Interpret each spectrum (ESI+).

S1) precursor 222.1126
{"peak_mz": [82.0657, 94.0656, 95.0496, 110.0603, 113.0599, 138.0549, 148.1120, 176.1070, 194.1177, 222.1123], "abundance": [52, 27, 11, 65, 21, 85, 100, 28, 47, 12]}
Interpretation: Ion C12H16NO3+, likely [M+H]+ of C12H15NO3; structure open. (p = 0.79). Retention time: 4.2 min.
Candidates for C12H15NO3 [M+H]+, with the chance of each: CCC(C)C1C(=O)OCc2ccc(C=O)n21 (0.24); Cc1ccc(C=O)n1C1C(=O)OC(C)C1C (in silico) (0.03); something else (0.73)
Peak assignments: 82.0657 = C5H8N+; 94.0656 = C6H8N+; 95.0496 = C6H7O+; 110.0603 = C6H8NO+; 113.0599 = C6H9O2+; 138.0549 = C7H8NO2+; 148.1120 = C10H14N+; 176.1070 = C11H14NO+; 194.1177 = C11H16NO2+; 222.1123 = C12H16NO3+ precursor

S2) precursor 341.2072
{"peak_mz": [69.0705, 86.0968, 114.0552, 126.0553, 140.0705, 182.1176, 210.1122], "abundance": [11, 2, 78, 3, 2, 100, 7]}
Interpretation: Ion C17H29N2O5+, likely [M+H]+ of C17H28N2O5; structure open. (p = 0.90). Retention time: 4.3 min.
Peak assignments: 69.0705 = C5H9+; 114.0552 = C5H8NO2+; 182.1176 = C10H16NO2+; 210.1122 = C11H16NO3+

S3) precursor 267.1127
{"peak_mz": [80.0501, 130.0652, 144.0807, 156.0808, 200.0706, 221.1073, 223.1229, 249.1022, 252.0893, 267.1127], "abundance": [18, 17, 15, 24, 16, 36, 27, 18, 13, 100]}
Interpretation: Composition C16H15N2O2+; not identified further. (p = 1.00). Retention time: 4.3 min.
Peak assignments: 80.0501 = C5H6N+; 130.0652 = C9H8N+; 144.0807 = C10H10N+; 156.0808 = C11H10N+; 200.0706 = C12H10NO2+; 221.1073 = C15H13N2+; 223.1229 = C15H15N2+; 249.1022 = C16H13N2O+; 252.0893 = C15H12N2O2+•; 267.1127 = C16H15N2O2+ precursor

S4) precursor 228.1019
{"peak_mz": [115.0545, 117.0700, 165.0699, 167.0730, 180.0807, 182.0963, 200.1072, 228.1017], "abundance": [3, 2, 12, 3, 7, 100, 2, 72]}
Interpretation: Composition C14H14NO2+; not identified further. (p = 1.00). Retention time: 4.3 min.
Peak assignments: 165.0699 = C13H9+; 180.0807 = C13H10N+; 182.0963 = C13H12N+; 228.1017 = C14H14NO2+ precursor

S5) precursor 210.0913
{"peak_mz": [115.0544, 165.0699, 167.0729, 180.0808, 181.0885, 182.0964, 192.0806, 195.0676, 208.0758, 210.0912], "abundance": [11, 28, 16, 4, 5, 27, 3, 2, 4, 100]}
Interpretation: Composition C14H12NO+; not identified further. (p = 1.00). Retention time: 4.3 min.
Peak assignments: 115.0544 = C9H7+; 165.0699 = C13H9+; 167.0729 = C12H9N+•; 180.0808 = C13H10N+; 181.0885 = C13H11N+•; 182.0964 = C13H12N+; 192.0806 = C14H10N+; 210.0912 = C14H12NO+ precursor

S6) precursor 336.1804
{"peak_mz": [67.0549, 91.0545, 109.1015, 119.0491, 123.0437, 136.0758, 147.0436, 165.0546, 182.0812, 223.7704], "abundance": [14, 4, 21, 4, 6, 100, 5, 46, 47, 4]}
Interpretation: Ion C18H26NO5+, likely [M+H]+ of C18H25NO5; structure open. Likely class: Carboxylic acids and derivatives. (p = 0.99). Retention time: 4.3 min.
Candidates for C18H25NO5 [M+H]+, with the chance of each: 3-(4-hydroxyphenyl)-2-(3-oxononanoylamino)propanoic acid, CCCCCCC(=O)CC(=O)NC(Cc1ccc(O)cc1)C(=O)O (0.19); CC(=O)CCCCCCC(=O)NC(Cc1ccc(O)cc1)C(=O)O (in silico) (0.09); something else (0.72)
Peak assignments: 67.0549 = C5H7+; 109.1015 = C8H13+; 119.0491 = C8H7O+; 123.0437 = C7H7O2+; 136.0758 = C8H10NO+; 147.0436 = C9H7O2+; 165.0546 = C9H9O3+; 182.0812 = C9H12NO3+

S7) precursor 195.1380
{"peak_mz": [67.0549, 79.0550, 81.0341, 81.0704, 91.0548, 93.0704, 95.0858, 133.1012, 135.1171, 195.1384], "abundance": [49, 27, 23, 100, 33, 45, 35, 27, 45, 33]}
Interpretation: Composition C12H19O2+; not identified further. (p = 1.00). Retention time: 4.3 min.
Peak assignments: 67.0549 = C5H7+; 79.0550 = C6H7+; 81.0341 = C5H5O+; 81.0704 = C6H9+; 91.0548 = C7H7+; 93.0704 = C7H9+; 95.0858 = C7H11+; 133.1012 = C10H13+; 135.1171 = C10H15+; 195.1384 = C12H19O2+ precursor

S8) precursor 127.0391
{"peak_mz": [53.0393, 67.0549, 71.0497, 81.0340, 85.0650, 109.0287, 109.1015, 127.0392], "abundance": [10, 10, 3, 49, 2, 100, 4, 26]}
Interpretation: Composition C6H7O3+; not identified further. (p = 1.00). Retention time: 4.3 min.
Peak assignments: 53.0393 = C4H5+; 81.0340 = C5H5O+; 109.0287 = C6H5O2+; 127.0392 = C6H7O3+ precursor

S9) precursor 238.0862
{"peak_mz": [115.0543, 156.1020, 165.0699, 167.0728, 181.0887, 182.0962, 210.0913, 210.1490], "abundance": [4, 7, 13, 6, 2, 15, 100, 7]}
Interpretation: Composition C15H12NO2+; not identified further. (p = 1.00). Retention time: 4.3 min.
Peak assignments: 115.0543 = C9H7+; 165.0699 = C13H9+; 182.0962 = C13H12N+; 210.0913 = C14H12NO+

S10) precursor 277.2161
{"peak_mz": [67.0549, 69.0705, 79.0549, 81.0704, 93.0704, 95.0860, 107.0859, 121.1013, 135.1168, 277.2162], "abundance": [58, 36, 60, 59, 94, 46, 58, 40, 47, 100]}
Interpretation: Composition C18H29O2+; not identified further. (p = 1.00). Retention time: 4.3 min.
Peak assignments: 67.0549 = C5H7+; 69.0705 = C5H9+; 79.0549 = C6H7+; 81.0704 = C6H9+; 93.0704 = C7H9+; 95.0860 = C7H11+; 107.0859 = C8H11+; 121.1013 = C9H13+; 135.1168 = C10H15+; 277.2162 = C18H29O2+ precursor

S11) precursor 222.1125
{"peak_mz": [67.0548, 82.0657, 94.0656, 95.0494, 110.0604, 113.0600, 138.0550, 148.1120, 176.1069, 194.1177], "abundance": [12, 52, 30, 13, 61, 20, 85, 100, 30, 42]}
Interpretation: Ion C12H16NO3+, likely [M+H]+ of C12H15NO3; structure open. (p = 0.79). Retention time: 4.4 min.
Candidates for C12H15NO3 [M+H]+, with the chance of each: CCC(C)C1C(=O)OCc2ccc(C=O)n21 (0.24); Cc1ccc(C=O)n1C1C(=O)OC(C)C1C (in silico) (0.03); something else (0.73)
Peak assignments: 67.0548 = C5H7+; 82.0657 = C5H8N+; 94.0656 = C6H8N+; 95.0494 = C6H7O+; 110.0604 = C6H8NO+; 113.0600 = C6H9O2+; 138.0550 = C7H8NO2+; 148.1120 = C10H14N+; 176.1069 = C11H14NO+; 194.1177 = C11H16NO2+

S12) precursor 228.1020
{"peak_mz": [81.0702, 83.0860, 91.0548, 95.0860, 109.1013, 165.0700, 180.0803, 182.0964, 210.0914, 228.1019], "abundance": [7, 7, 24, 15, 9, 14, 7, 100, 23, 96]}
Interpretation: Composition C14H14NO2+; not identified further. (p = 1.00). Retention time: 4.4 min.
Peak assignments: 81.0702 = C6H9+; 91.0548 = C7H7+; 165.0700 = C13H9+; 180.0803 = C13H10N+; 182.0964 = C13H12N+; 210.0914 = C14H12NO+; 228.1019 = C14H14NO2+ precursor

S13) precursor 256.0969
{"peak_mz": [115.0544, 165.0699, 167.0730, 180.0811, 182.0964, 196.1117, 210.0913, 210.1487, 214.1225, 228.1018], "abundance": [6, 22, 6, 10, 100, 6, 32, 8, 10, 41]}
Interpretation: Ion C15H14NO3+, likely [M+H]+ of C15H13NO3; structure open. (p = 0.79). Retention time: 4.4 min.
Candidates for C15H13NO3 [M+H]+, with the chance of each: O=Cc1ccc2n1C(Cc1ccccc1)C(=O)OC2 (0.31); something else (0.69)
Peak assignments: 115.0544 = C9H7+; 165.0699 = C13H9+; 180.0811 = C13H10N+; 182.0964 = C13H12N+; 210.0913 = C14H12NO+; 228.1018 = C14H14NO2+

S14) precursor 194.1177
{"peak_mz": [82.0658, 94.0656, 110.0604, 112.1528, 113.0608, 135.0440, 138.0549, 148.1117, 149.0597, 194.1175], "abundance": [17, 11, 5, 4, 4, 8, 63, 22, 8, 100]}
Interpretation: Composition C11H16NO2+; not identified further. May be an in-source fragment. (p = 1.00). Retention time: 4.4 min.
Peak assignments: 82.0658 = C5H8N+; 94.0656 = C6H8N+; 110.0604 = C6H8NO+; 113.0608 = C6H9O2+; 135.0440 = C8H7O2+; 138.0549 = C7H8NO2+; 148.1117 = C10H14N+; 149.0597 = C9H9O2+; 194.1175 = C11H16NO2+ precursor

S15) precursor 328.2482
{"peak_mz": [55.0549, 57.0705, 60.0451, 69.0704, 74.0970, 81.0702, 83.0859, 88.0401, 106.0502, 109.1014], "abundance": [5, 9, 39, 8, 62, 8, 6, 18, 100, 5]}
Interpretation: Ion C18H34NO4+, likely [M+H]+ of C18H33NO4; structure open. (p = 0.94). Retention time: 4.4 min.
Peak assignments: 55.0549 = C4H7+; 57.0705 = C4H9+; 60.0451 = C2H6NO+; 69.0704 = C5H9+; 74.0970 = C4H12N+; 81.0702 = C6H9+; 83.0859 = C6H11+; 88.0401 = C3H6NO2+; 106.0502 = C3H8NO3+; 109.1014 = C8H13+

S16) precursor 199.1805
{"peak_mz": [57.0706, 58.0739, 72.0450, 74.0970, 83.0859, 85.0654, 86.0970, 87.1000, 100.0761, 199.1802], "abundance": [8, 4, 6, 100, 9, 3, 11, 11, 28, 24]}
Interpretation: Ion C11H23N2O+, likely [M+H]+ of C11H22N2O; structure open. (p = 0.93). Retention time: 4.4 min.
Candidates for C11H22N2O [M+H]+, with the chance of each: 3-cyclohexyl-1,1-diethylurea, CCN(CC)C(=O)NC1CCCCC1 (0.20); something else (0.80)
Peak assignments: 57.0706 = C4H9+; 72.0450 = C3H6NO+; 74.0970 = C4H12N+; 83.0859 = C6H11+; 86.0970 = C5H12N+; 100.0761 = C5H10NO+; 199.1802 = C11H23N2O+ precursor

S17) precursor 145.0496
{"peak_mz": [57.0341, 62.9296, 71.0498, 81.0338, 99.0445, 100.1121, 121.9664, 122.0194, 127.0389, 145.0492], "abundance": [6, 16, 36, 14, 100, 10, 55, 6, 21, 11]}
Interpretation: Composition C6H9O4+; not identified further. May be an in-source fragment. (p = 1.00). Retention time: 4.4 min.
Peak assignments: 57.0341 = C3H5O+; 71.0498 = C4H7O+; 81.0338 = C5H5O+; 99.0445 = C5H7O2+; 127.0389 = C6H7O3+; 145.0492 = C6H9O4+ precursor

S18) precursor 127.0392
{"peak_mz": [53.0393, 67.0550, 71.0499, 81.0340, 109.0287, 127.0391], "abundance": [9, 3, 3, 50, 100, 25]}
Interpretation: Composition C6H7O3+; not identified further. (p = 1.00). Retention time: 4.4 min.
Peak assignments: 53.0393 = C4H5+; 81.0340 = C5H5O+; 109.0287 = C6H5O2+; 127.0391 = C6H7O3+ precursor

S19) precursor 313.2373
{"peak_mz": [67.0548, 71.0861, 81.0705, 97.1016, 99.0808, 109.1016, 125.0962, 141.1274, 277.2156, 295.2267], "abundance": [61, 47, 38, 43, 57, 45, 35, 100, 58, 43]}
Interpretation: Composition C18H33O4+; not identified further. (p = 1.00). Retention time: 4.4 min.
Candidates for C18H32O4 [M+H]+, with the chance of each: CCCCCC(=O)CCCC(=O)CCCCCCCC(=O)O (in silico) (0.08); something else (0.92)
Peak assignments: 67.0548 = C5H7+; 71.0861 = C5H11+; 81.0705 = C6H9+; 97.1016 = C7H13+; 99.0808 = C6H11O+; 109.1016 = C8H13+; 125.0962 = C8H13O+; 141.1274 = C9H17O+; 295.2267 = C18H31O3+

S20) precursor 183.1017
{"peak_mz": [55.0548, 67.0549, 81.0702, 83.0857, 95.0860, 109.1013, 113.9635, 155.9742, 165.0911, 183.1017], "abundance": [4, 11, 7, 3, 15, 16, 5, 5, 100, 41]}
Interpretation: Ion C10H15O3+, likely [M+H]+ of C10H14O3; structure open. (p = 0.99). Retention time: 4.4 min.
Peak assignments: 67.0549 = C5H7+; 81.0702 = C6H9+; 95.0860 = C7H11+; 109.1013 = C8H13+; 165.0911 = C10H13O2+; 183.1017 = C10H15O3+ precursor

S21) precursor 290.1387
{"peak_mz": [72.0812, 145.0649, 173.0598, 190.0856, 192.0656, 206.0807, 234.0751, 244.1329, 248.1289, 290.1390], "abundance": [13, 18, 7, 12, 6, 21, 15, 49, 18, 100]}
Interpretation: Composition C16H20NO4+; not identified further. (p = 1.00). Retention time: 4.4 min.
Peak assignments: 72.0812 = C4H10N+; 145.0649 = C10H9O+; 173.0598 = C11H9O2+; 192.0656 = C10H10NO3+; 206.0807 = C11H12NO3+; 244.1329 = C15H18NO2+; 248.1289 = C14H18NO3+; 290.1390 = C16H20NO4+ precursor

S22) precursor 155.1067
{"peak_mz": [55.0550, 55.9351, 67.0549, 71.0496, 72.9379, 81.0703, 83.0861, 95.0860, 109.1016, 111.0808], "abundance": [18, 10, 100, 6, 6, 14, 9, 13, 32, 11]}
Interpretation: Ion C9H15O2+, likely [M+H]+ of C9H14O2; structure open. (p = 0.90). Retention time: 4.4 min.
Peak assignments: 55.0550 = C4H7+; 67.0549 = C5H7+; 71.0496 = C4H7O+; 81.0703 = C6H9+; 83.0861 = C6H11+; 95.0860 = C7H11+; 109.1016 = C8H13+; 111.0808 = C7H11O+

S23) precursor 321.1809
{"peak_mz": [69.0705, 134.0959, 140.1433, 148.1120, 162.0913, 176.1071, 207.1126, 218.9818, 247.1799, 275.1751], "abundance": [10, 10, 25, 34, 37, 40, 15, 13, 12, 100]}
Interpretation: Composition C17H25N2O4+; not identified further. (p = 0.99). Retention time: 4.4 min.
Peak assignments: 69.0705 = C5H9+; 134.0959 = C9H12N+; 140.1433 = C9H18N+; 148.1120 = C10H14N+; 162.0913 = C10H12NO+; 176.1071 = C11H14NO+; 207.1126 = C11H15N2O2+; 275.1751 = C16H23N2O2+

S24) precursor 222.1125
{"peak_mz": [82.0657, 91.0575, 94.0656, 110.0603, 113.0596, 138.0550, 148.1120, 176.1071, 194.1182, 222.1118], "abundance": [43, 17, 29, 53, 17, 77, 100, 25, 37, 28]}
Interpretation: Ion C12H16NO3+, likely [M+H]+ of C12H15NO3; structure open. (p = 0.80). Retention time: 4.5 min.
Candidates for C12H15NO3 [M+H]+, with the chance of each: CCC(C)C1C(=O)OCc2ccc(C=O)n21 (0.24); Cc1ccc(C=O)n1C1C(=O)OC(C)C1C (in silico) (0.03); something else (0.73)
Peak assignments: 82.0657 = C5H8N+; 94.0656 = C6H8N+; 110.0603 = C6H8NO+; 113.0596 = C6H9O2+; 138.0550 = C7H8NO2+; 148.1120 = C10H14N+; 176.1071 = C11H14NO+; 194.1182 = C11H16NO2+; 222.1118 = C12H16NO3+ precursor

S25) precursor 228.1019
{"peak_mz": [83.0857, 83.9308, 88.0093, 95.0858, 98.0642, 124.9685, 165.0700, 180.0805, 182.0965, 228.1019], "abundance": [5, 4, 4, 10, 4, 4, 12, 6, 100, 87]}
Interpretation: Composition C14H14NO2+; not identified further. (p = 1.00). Retention time: 4.5 min.
Peak assignments: 165.0700 = C13H9+; 180.0805 = C13H10N+; 182.0965 = C13H12N+; 228.1019 = C14H14NO2+ precursor

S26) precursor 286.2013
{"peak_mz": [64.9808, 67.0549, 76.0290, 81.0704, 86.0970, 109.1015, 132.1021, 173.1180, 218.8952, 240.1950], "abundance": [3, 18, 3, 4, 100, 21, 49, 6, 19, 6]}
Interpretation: Composition C15H28NO4+; not identified further. Likely class: Carboxylic acids and derivatives. (p = 1.00). Retention time: 4.5 min.
Peak assignments: 67.0549 = C5H7+; 86.0970 = C5H12N+; 109.1015 = C8H13+; 132.1021 = C6H14NO2+; 173.1180 = C9H17O3+

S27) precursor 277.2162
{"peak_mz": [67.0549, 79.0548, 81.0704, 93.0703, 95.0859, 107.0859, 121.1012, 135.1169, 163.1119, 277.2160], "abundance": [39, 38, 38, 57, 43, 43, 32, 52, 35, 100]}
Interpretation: Composition C18H29O2+; not identified further. (p = 1.00). Retention time: 4.5 min.
Peak assignments: 67.0549 = C5H7+; 79.0548 = C6H7+; 81.0704 = C6H9+; 93.0703 = C7H9+; 95.0859 = C7H11+; 107.0859 = C8H11+; 121.1012 = C9H13+; 135.1169 = C10H15+; 163.1119 = C11H15O+; 277.2160 = C18H29O2+ precursor

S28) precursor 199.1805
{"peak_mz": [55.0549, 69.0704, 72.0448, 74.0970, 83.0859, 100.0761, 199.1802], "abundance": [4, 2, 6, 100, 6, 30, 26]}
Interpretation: Ion C11H23N2O+, likely [M+H]+ of C11H22N2O; structure open. Likely class: Organic carbonic acids and derivatives. (p = 0.96). Retention time: 4.5 min.
Candidates for C11H22N2O [M+H]+, with the chance of each: 3-cyclohexyl-1,1-diethylurea, CCN(CC)C(=O)NC1CCCCC1 (0.20); something else (0.80)
Peak assignments: 55.0549 = C4H7+; 72.0448 = C3H6NO+; 74.0970 = C4H12N+; 83.0859 = C6H11+; 100.0761 = C5H10NO+; 199.1802 = C11H23N2O+ precursor

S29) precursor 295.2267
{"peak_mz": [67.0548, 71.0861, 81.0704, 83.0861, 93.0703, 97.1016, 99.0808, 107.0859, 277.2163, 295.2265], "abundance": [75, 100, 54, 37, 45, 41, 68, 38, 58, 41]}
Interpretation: Composition C18H31O3+; not identified further. (p = 1.00). Retention time: 4.5 min.
Peak assignments: 67.0548 = C5H7+; 71.0861 = C5H11+; 81.0704 = C6H9+; 83.0861 = C6H11+; 93.0703 = C7H9+; 97.1016 = C7H13+; 99.0808 = C6H11O+; 107.0859 = C8H11+; 277.2163 = C18H29O2+; 295.2265 = C18H31O3+ precursor

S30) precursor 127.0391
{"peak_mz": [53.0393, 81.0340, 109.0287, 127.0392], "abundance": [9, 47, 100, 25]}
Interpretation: Composition C6H7O3+; not identified further. (p = 1.00). Retention time: 4.5 min.
Peak assignments: 53.0393 = C4H5+; 81.0340 = C5H5O+; 109.0287 = C6H5O2+; 127.0392 = C6H7O3+ precursor

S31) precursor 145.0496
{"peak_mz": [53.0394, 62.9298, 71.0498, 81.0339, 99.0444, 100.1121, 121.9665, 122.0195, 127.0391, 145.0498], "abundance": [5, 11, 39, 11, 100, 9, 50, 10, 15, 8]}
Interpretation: Composition C6H9O4+; not identified further. May be an in-source fragment. (p = 1.00). Retention time: 4.5 min.
Peak assignments: 53.0394 = C4H5+; 71.0498 = C4H7O+; 81.0339 = C5H5O+; 99.0444 = C5H7O2+; 127.0391 = C6H7O3+; 145.0498 = C6H9O4+ precursor

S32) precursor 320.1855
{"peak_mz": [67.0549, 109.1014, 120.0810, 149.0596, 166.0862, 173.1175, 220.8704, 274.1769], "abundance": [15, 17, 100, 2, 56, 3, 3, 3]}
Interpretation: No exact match. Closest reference: 3-hydroxynonanoyl phenylalanine, CCCCCCC(O)CC(=O)NC(Cc1ccccc1)C(=O)O ([M+H]+ 322.2013), shifted by -2.0157 (-H2). Likely C18H25NO4, observed as [M+H]+. Probably two fewer hydrogens (one more ring or double bond); the site is not known. The scaffold is a hypothesis. Retention time: 4.5 min.
Peak assignments: 67.0549 = C5H7+; 109.1014 = C8H13+; 120.0810 = C8H10N+; 149.0596 = C9H9O2+; 166.0862 = C9H12NO2+

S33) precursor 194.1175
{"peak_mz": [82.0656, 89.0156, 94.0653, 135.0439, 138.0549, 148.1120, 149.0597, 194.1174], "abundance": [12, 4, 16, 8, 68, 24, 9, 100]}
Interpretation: Composition C11H16NO2+; not identified further. May be an in-source fragment. (p = 1.00). Retention time: 4.5 min.
Peak assignments: 82.0656 = C5H8N+; 94.0653 = C6H8N+; 135.0439 = C8H7O2+; 138.0549 = C7H8NO2+; 148.1120 = C10H14N+; 149.0597 = C9H9O2+; 194.1174 = C11H16NO2+ precursor

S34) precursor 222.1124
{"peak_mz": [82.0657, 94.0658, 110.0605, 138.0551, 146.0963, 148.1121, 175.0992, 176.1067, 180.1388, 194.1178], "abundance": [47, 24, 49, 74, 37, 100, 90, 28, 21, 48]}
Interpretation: Ion C12H16NO3+, likely [M+H]+ of C12H15NO3; structure open. (p = 0.76). Retention time: 4.5 min.
Candidates for C12H15NO3 [M+H]+, with the chance of each: CCC(C)C1C(=O)OCc2ccc(C=O)n21 (0.23); Cc1ccc(C=O)n1C1C(=O)OC(C)C1C (in silico) (0.03); something else (0.74)
Peak assignments: 82.0657 = C5H8N+; 94.0658 = C6H8N+; 110.0605 = C6H8NO+; 138.0551 = C7H8NO2+; 146.0963 = C10H12N+; 148.1121 = C10H14N+; 175.0992 = C11H13NO+•; 176.1067 = C11H14NO+; 194.1178 = C11H16NO2+

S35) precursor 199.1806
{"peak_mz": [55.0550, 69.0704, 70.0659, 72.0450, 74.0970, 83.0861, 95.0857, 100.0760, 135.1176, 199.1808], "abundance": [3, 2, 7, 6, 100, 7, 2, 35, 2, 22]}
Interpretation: Ion C11H23N2O+, likely [M+H]+ of C11H22N2O; structure open. (p = 0.96). Retention time: 4.6 min.
Candidates for C11H22N2O [M+H]+, with the chance of each: 3-cyclohexyl-1,1-diethylurea, CCN(CC)C(=O)NC1CCCCC1 (0.20); something else (0.80)
Peak assignments: 70.0659 = C4H8N+; 72.0450 = C3H6NO+; 74.0970 = C4H12N+; 83.0861 = C6H11+; 100.0760 = C5H10NO+; 199.1808 = C11H23N2O+ precursor

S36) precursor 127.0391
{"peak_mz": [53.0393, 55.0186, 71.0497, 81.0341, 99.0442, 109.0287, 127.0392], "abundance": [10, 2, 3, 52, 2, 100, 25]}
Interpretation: Composition C6H7O3+; not identified further. (p = 1.00). Retention time: 4.6 min.
Peak assignments: 53.0393 = C4H5+; 81.0341 = C5H5O+; 109.0287 = C6H5O2+; 127.0392 = C6H7O3+ precursor

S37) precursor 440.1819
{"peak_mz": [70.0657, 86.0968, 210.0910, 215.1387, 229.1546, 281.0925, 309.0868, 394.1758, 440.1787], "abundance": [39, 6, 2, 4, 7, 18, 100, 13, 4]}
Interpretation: Ion formula probably C23H26N3O6+. (p = 0.66). Retention time: 4.6 min.
Peak assignments: 70.0657 = C4H8N+; 86.0968 = C5H12N+; 215.1387 = C10H19N2O3+; 281.0925 = C16H13N2O3+; 309.0868 = C17H13N2O4+; 394.1758 = C22H24N3O4+; 440.1787 = C23H26N3O6+ precursor

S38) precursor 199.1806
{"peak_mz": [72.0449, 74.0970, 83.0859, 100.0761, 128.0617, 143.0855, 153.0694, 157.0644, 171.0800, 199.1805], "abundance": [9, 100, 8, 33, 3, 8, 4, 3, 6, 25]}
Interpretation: Ion C11H23N2O+, likely [M+H]+ of C11H22N2O; structure open. (p = 0.91). Retention time: 4.7 min.
Candidates for C11H22N2O [M+H]+, with the chance of each: 3-cyclohexyl-1,1-diethylurea, CCN(CC)C(=O)NC1CCCCC1 (0.24); something else (0.76)
Peak assignments: 72.0449 = C3H6NO+; 74.0970 = C4H12N+; 83.0859 = C6H11+; 100.0761 = C5H10NO+; 199.1805 = C11H23N2O+ precursor

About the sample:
Listed for the study as a whole: Botrytis cinerea, Bacillus subtilis
Mass spectrometer: Q Exactive HF
Method: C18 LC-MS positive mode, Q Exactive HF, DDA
Dataset: Botrytis-Bacillus - Interaction
